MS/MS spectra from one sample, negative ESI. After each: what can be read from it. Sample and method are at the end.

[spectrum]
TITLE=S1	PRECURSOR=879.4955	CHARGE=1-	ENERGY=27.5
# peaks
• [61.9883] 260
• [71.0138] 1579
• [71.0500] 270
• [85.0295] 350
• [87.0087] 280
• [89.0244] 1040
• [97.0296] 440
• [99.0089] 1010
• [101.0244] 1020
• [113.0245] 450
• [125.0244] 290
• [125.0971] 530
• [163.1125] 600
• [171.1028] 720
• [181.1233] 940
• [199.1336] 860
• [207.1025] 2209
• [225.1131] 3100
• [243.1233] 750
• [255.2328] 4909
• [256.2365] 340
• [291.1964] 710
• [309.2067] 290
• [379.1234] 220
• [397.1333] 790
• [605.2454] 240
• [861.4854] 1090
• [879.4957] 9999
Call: Ion C43H75O18-, likely [M-H]- of C43H76O18; structure open. (p = 0.90).
Fragment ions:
  71.0138 C3H3O2-
  71.0500 C4H7O-
  85.0295 C4H5O2-
  87.0087 C3H3O3-
  89.0244 C3H5O3-
  97.0296 C5H5O2-
  99.0089 C4H3O3-
  101.0244 C4H5O3-
  113.0245 C5H5O3-
  125.0244 C6H5O3-
  125.0971 C8H13O-
  163.1125 C11H15O-
  171.1028 C9H15O3-
  181.1233 C11H17O2-
  199.1336 C11H19O3-
  207.1025 C12H15O3-
  225.1131 C12H17O4-
  255.2328 C16H31O2-
  291.1964 C18H27O3-
  605.2454 C27H41O15-
  861.4854 C43H73O17- loss of H2O
  879.4957 C43H75O18- (precursor)

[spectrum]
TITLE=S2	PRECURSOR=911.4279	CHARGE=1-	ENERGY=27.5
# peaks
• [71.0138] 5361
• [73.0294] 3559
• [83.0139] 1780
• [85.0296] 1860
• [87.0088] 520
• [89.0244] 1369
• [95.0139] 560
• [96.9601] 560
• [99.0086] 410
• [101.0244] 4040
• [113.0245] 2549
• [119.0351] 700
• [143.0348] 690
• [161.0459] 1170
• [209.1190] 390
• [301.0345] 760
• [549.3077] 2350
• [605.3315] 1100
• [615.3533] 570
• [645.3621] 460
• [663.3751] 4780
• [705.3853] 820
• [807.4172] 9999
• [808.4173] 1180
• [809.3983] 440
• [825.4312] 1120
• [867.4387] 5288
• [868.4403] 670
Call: Ion C45H67O19-, likely [M-H]- of C45H68O19; structure open. (p = 0.91).
Fragment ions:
  71.0138 C3H3O2-
  73.0294 C3H5O2-
  83.0139 C4H3O2-
  85.0296 C4H5O2-
  87.0088 C3H3O3-
  89.0244 C3H5O3-
  95.0139 C5H3O2-
  99.0086 C4H3O3-
  101.0244 C4H5O3-
  113.0245 C5H5O3-
  119.0351 C4H7O4-
  143.0348 C6H7O4-
  161.0459 C6H9O5-
  549.3077 C30H45O9-
  663.3751 C36H55O11-
  705.3853 C38H57O12-
  807.4172 C42H63O15-
  809.3983 C41H61O16-
  825.4312 C42H65O16- loss of C3H2O3
  867.4387 C44H67O17- loss of CO2

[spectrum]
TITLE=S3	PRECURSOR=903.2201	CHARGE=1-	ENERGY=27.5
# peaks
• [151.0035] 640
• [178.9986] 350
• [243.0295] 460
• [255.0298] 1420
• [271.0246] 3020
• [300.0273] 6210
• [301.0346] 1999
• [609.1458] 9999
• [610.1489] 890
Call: Ion C41H43O23-, likely [M-H]- of C41H44O23; structure open. Class: Flavonoids. (p = 0.96).
Fragment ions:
  609.1458 C27H29O16-

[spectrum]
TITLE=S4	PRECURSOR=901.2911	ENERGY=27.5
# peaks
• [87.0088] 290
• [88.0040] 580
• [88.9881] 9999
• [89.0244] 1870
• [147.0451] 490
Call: No annotation.

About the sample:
Study organism: Melia azedarach
Instrument: Q Exactive
Data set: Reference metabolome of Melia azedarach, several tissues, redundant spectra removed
